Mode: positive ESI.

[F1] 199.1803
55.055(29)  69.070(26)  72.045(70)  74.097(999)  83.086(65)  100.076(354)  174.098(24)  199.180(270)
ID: Likely formula C11H22N2O ([M+H]+, ion C11H23N2O+). (p = 0.96). Eluted at 5 s.
Candidates for C11H22N2O [M+H]+, with the chance of each: 3-cyclohexyl-1,1-diethylurea, CCN(CC)C(=O)NC1CCCCC1, p=0.20; other, p=0.80
Fragment ions: 72.045: C3H6NO+; 74.097: C4H12N+; 83.086: C6H11+; 100.076: C5H10NO+ (loss of C6H13N); 199.180: precursor

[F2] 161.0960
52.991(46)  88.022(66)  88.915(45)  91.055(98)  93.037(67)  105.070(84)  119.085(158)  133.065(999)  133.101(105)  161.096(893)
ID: Ion formula C11H13O+; adduct and structure open. (p = 1.00). Eluted at 12 s.
Fragment ions: 91.055: C7H7+ (loss of C4H6O); 105.070: C8H9+ (loss of C3H4O); 119.085: C9H11+ (loss of C2H2O); 133.065: C9H9O+ (loss of C2H4); 133.101: C10H13+ (loss of CO); 161.096: precursor

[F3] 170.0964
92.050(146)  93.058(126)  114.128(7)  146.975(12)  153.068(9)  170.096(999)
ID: Ion formula C12H12N+; adduct and structure open. (p = 1.00). Eluted at 17 s.
Fragment ions: 92.050: C6H6N+ (loss of C6H6); 93.058: C6H7N+•; 170.096: precursor

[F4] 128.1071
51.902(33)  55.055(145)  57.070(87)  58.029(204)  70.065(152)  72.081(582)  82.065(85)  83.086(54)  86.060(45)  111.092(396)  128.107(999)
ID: Ion formula C7H14NO+; adduct and structure open. (p = 0.99). Eluted at 17 s.
Fragment ions: 55.055: C4H7+ (loss of C3H7NO); 57.070: C4H9+ (loss of C3H5NO); 58.029: C2H4NO+ (loss of C5H10); 70.065: C4H8N+ (loss of C3H6O); 72.081: C4H10N+ (loss of C3H4O); 82.065: C5H8N+ (loss of C2H6O); 83.086: C6H11+ (loss of CH3NO); 86.060: C4H8NO+ (loss of C3H6); 128.107: precursor

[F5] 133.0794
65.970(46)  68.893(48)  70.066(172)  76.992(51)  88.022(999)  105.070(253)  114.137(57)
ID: Likely formula C5H12N2S ([M+H]+, ion C5H13N2S+). (p = 0.95). Eluted at 20 s.
Candidates for C5H12N2S [M+H]+, with the chance of each: Tetramethylthiourea, CN(C)C(=S)N(C)C, p=0.25; 2-(1,3-thiazolidin-2-yl)ethanamine, NCCC1NCCS1, p=0.09; N,N'-Diethylthiourea, CCNC(=S)NCC, p=0.07; other, p=0.59
Fragment ions: 70.066: C4H8N+ (loss of CH5NS); 88.022: C3H6NS+ (loss of C2H7N)

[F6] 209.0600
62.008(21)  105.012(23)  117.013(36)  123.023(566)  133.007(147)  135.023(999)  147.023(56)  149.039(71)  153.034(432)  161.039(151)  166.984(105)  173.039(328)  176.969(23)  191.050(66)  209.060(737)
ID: Precursor ion composition C14H9O2+; no structure assigned. Eluted at 43 s.

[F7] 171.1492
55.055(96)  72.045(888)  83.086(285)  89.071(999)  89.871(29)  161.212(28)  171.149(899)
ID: Likely formula C9H18N2O ([M+H]+, ion C9H19N2O+). (p = 0.90). Eluted at 56 s.
Candidates for C9H18N2O [M+H]+, with the chance of each: 3-Cyclohexyl-1,1-dimethylurea, CN(C)C(=O)NC1CCCCC1, p=0.28; other, p=0.72
Fragment ions: 55.055: C4H7+; 72.045: C3H6NO+ (loss of C6H13N); 83.086: C6H11+ (loss of C3H8N2O); 89.071: C3H9N2O+ (loss of C6H10); 171.149: precursor

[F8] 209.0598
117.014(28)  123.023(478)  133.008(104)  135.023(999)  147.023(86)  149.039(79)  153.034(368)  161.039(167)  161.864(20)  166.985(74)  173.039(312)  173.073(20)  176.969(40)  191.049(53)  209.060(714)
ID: The ion is best explained as C14H9O2+. Eluted at 86 s.

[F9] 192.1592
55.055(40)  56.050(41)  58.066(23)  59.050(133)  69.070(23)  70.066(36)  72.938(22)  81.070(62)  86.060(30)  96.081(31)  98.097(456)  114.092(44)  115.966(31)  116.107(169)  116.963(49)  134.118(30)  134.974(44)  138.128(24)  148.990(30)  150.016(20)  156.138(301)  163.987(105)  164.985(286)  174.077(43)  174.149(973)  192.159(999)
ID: Formula C9H21NO3, ion [M+H]+. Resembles Triisopropanolamine (CC(O)CN(CC(C)O)CC(C)O) but not peak for peak; possibly an isomer. Eluted at 93 s.
Fragment ions: 59.050: C3H7O+; 81.070: C6H9+; 96.081: C6H10N+ (loss of C3H12O3); 98.097: C6H12N+ (loss of C3H10O3); 114.092: C6H12NO+ (loss of C3H10O2); 116.107: C6H14NO+ (loss of C3H8O2); 138.128: C9H16N+ (loss of 3 H2O); 156.138: C9H18NO+ (loss of 2 H2O); 174.149: C9H20NO2+ (loss of H2O); 192.159: precursor

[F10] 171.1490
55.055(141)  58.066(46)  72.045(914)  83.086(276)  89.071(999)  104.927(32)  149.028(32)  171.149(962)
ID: Likely formula C9H18N2O ([M+H]+, ion C9H19N2O+). (p = 0.90). Eluted at 105 s.
Candidates for C9H18N2O [M+H]+, with the chance of each: 3-Cyclohexyl-1,1-dimethylurea, CN(C)C(=O)NC1CCCCC1, p=0.28; other, p=0.72
Fragment ions: 55.055: C4H7+; 58.066: C3H8N+; 72.045: C3H6NO+ (loss of C6H13N); 83.086: C6H11+ (loss of C3H8N2O); 89.071: C3H9N2O+ (loss of C6H10); 171.149: precursor

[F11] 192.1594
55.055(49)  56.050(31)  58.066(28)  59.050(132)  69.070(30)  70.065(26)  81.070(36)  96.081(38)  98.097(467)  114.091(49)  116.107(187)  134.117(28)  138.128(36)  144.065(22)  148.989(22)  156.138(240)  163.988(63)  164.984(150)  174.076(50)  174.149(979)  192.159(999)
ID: Level 2: Triisopropanolamine | C9H21NO3 | [M+H]+ | CC(O)CN(CC(C)O)CC(C)O. Eluted at 199 s.
Fragment ions: 59.050: C3H7O+; 81.070: C6H9+; 96.081: C6H10N+ (loss of C3H12O3); 98.097: C6H12N+ (loss of C3H10O3); 114.091: C6H12NO+ (loss of C3H10O2); 116.107: C6H14NO+ (loss of C3H8O2); 138.128: C9H16N+ (loss of 3 H2O); 156.138: C9H18NO+ (loss of 2 H2O); 174.149: C9H20NO2+ (loss of H2O); 192.159: precursor

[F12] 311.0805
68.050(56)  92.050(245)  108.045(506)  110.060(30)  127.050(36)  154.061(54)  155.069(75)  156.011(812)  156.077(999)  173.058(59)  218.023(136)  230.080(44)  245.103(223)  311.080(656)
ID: Putatively Sulfadimethoxine (C12H14N4O4S, [M+H]+): COc1cc(NS(=O)(=O)c2ccc(N)cc2)nc(OC)n1 Ambiguous: Sulfadoxine (COc1ncnc(NS(=O)(=O)c2ccc(N)cc2)c1OC) fits too. Eluted at 416 s.
Fragment ions: 68.050: C4H6N+; 92.050: C6H6N+; 108.045: C6H6NO+; 110.060: C6H8NO+; 127.050: C5H7N2O2+; 154.061: C6H8N3O2+; 156.011: C6H6NO2S+; 156.077: C6H10N3O2+; 218.023: C6H8N3O4S+ (loss of C6H7N); 245.103: C12H13N4O2+ (loss of H2O2S); 311.080: precursor

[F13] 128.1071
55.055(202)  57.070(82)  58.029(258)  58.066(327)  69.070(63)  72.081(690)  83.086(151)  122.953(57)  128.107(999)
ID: Ion formula C7H14NO+; adduct and structure open. (p = 0.97). Eluted at 707 s.
Fragment ions: 55.055: C4H7+ (loss of C3H7NO); 57.070: C4H9+ (loss of C3H5NO); 58.029: C2H4NO+ (loss of C5H10); 58.066: C3H8N+ (loss of C4H6O); 69.070: C5H9+ (loss of C2H5NO); 72.081: C4H10N+ (loss of C3H4O); 83.086: C6H11+ (loss of CH3NO); 128.107: precursor

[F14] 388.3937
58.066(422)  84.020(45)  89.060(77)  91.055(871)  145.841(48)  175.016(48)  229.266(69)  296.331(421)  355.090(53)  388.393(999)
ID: N-Benzyldimethylstearyl ammonium, CCCCCCCCCCCCCCCCCC[N+](C)(C)Cc1ccccc1 or a close isomer (C27H50N, [M]+). (p = 0.96). Eluted at 792 s.
Candidates for C27H50N [M]+, with the chance of each: N-Benzyldimethylstearyl ammonium, CCCCCCCCCCCCCCCCCC[N+](C)(C)Cc1ccccc1, p=0.96; other, p=0.04
Fragment ions: 58.066: C3H8N+; 91.055: C7H7+; 296.331: C20H42N+ (loss of C7H8); 388.393: precursor

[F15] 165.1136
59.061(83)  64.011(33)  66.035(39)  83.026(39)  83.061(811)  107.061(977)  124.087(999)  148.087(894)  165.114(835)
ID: Ion formula C8H13N4+; adduct and structure open. (p = 1.00). Eluted at 874 s.
Fragment ions: 59.061: C2H7N2+; 83.061: C4H7N2+ (loss of C4H6N2); 107.061: C6H7N2+ (loss of C2H6N2); 124.087: C6H10N3+ (loss of C2H3N); 148.087: C8H10N3+ (loss of NH3); 165.114: precursor

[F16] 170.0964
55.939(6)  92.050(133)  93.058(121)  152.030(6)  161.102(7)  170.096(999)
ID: Ion formula C12H12N+; adduct and structure open. (p = 1.00). Eluted at 972 s.
Fragment ions: 92.050: C6H6N+ (loss of C6H6); 93.058: C6H7N+•; 170.096: precursor

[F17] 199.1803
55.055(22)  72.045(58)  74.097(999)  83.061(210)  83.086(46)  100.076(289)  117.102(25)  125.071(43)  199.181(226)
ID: Likely formula C11H22N2O ([M+H]+, ion C11H23N2O+). (p = 0.94). Eluted at 974 s.
Candidates for C11H22N2O [M+H]+, with the chance of each: 3-cyclohexyl-1,1-diethylurea, CCN(CC)C(=O)NC1CCCCC1, p=0.20; other, p=0.80
Fragment ions: 72.045: C3H6NO+; 74.097: C4H12N+; 83.061: C4H7N2+; 83.086: C6H11+; 100.076: C5H10NO+ (loss of C6H13N); 199.181: precursor

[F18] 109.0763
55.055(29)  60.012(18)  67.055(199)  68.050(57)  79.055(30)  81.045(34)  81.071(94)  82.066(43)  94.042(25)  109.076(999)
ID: Likely formula C6H8N2 ([M+H]+, ion C6H9N2+). (p = 0.96). Eluted at 975 s.
Candidates for C6H8N2 [M+H]+, with the chance of each: 2,5-dimethylpyrazine, Cc1cnc(C)cn1, p=0.26; 2,6-dimethylpyrazine, Cc1cncc(C)n1, p=0.15; 2,3-dimethylpyrazine, Cc1nccnc1C, p=0.07; other, p=0.52
Fragment ions: 55.055: C4H7+ (loss of C2H2N2); 67.055: C5H7+ (loss of CH2N2); 68.050: C4H6N+ (loss of C2H3N); 81.045: C4H5N2+ (loss of C2H4); 82.066: C5H8N+ (loss of HCN); 109.076: precursor

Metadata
Instrument: Q Exactive HF
Preparation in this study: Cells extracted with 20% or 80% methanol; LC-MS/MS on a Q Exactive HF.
Run type: pooled QC
Title: Native metabolomics with CutA (E.coli) and cell extracts
Keywords: Native metabolomics, CutA
Accession: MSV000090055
